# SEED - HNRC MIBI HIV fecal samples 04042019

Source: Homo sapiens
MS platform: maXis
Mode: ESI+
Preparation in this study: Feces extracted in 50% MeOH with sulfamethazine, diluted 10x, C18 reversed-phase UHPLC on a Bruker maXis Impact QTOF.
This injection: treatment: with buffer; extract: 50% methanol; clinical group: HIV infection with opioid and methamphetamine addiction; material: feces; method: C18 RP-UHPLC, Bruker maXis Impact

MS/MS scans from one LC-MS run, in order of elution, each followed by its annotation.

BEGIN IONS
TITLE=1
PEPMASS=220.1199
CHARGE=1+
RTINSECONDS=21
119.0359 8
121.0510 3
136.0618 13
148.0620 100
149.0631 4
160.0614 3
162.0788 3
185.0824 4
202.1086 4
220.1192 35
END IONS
Composition C10H14N5O+; not identified further. (p = 1.00).
Assigned peaks: m/z 220.1192 C10H14N5O+ precursor; m/z 148.0620 C6H6N5+ (loss of C4H8O); m/z 136.0618 C5H6N5+ (loss of C5H8O); m/z 119.0359 C5H3N4+ (loss of C5H11NO)

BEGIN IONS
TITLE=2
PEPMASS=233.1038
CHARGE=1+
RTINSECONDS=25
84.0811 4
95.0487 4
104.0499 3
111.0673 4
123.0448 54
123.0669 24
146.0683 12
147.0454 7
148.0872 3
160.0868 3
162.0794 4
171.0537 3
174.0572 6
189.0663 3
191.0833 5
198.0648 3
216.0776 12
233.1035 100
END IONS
Likely formula C11H12N4O2 ([M+H]+, ion C11H13N4O2+). (p = 0.97).
Assigned peaks: m/z 233.1035 C11H13N4O2+ precursor; m/z 216.0776 C11H10N3O2+ (loss of NH3); m/z 189.0663 C10H9N2O2+ (loss of CH4N2); m/z 160.0868 C9H10N3+ (loss of C2H3NO2); m/z 148.0872 C8H10N3+ (loss of C3H3NO2); m/z 147.0454 C9H7O2+ (loss of C2H6N4); m/z 123.0669 C5H7N4+ (loss of C6H6O2); m/z 123.0448 C7H7O2+ (loss of C4H6N4); m/z 111.0673 C4H7N4+ (loss of C7H6O2); m/z 104.0499 C7H6N+ (loss of C4H7N3O2); m/z 95.0487 C6H7O+ (loss of C5H6N4O); m/z 84.0811 C5H10N+ (loss of C6H3N3O2)
Ranked candidates for C11H12N4O2 [M+H]+: 5-[(2,4-diaminopyrimidin-5-yl)methyl]benzene-1,3-diol, Nc1ncc(Cc2cc(O)cc(O)c2)c(N)n1, p=46%; 4-[(2,4-diaminopyrimidin-5-yl)methyl]benzene-1,2-diol, Nc1ncc(Cc2ccc(O)c(O)c2)c(N)n1, p=9%; other, p=45%

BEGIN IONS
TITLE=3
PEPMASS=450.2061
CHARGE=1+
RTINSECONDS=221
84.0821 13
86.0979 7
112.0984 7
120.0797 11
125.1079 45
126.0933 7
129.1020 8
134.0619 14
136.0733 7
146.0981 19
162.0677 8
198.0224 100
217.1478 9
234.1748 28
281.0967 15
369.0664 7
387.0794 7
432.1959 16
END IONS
Best formula C23H24FN7O2 as [M+H]+; not identified further.
Assigned peaks: m/z 432.1959 C23H23FN7O+ (loss of H2O); m/z 162.0677 C5H9FN3O2+; m/z 146.0981 C7H13FNO+; m/z 134.0619 C5H9FNO2+; m/z 129.1020 C6H13N2O+; m/z 125.1079 C7H13N2+

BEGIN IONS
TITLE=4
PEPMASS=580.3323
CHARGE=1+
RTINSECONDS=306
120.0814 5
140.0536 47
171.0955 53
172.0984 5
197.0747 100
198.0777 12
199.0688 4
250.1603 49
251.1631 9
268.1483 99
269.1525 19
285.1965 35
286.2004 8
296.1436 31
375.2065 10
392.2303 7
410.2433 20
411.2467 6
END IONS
Likely formula C32H45N5O3S ([M+H]+, ion C32H46N5O3S+). Class: Carboxylic acids and derivatives. (p = 0.94).
Assigned peaks: m/z 410.2433 C24H32N3O3+ (loss of C8H14N2S); m/z 285.1965 C18H25N2O+; m/z 268.1483 C13H22N3OS+; m/z 197.0747 C9H13N2OS+; m/z 171.0955 C8H15N2S+; m/z 140.0536 C7H10NS+; m/z 120.0814 C8H10N+
Ranked candidates for C32H45N5O3S [M+H]+: CC(C)c1nc(CN(C)C(=O)NC(C(=O)NC(Cc2ccccc2)CC(O)C(N)Cc2ccccc2)C(C)C)cs1, p=60%; other, p=40%

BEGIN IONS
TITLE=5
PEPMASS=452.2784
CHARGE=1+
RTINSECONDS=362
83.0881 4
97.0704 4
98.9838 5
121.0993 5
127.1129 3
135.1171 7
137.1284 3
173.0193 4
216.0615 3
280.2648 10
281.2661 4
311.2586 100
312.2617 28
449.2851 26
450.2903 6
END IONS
Level 3: LPE 16:1 | C21H42NO7P | [M+H]+.
Assigned peaks: m/z 311.2586 C19H35O3+ (loss of C2H8NO4P); m/z 280.2648 C18H34NO+ (loss of C3H9O6P); m/z 135.1171 C10H15+; m/z 98.9838 H4O4P+
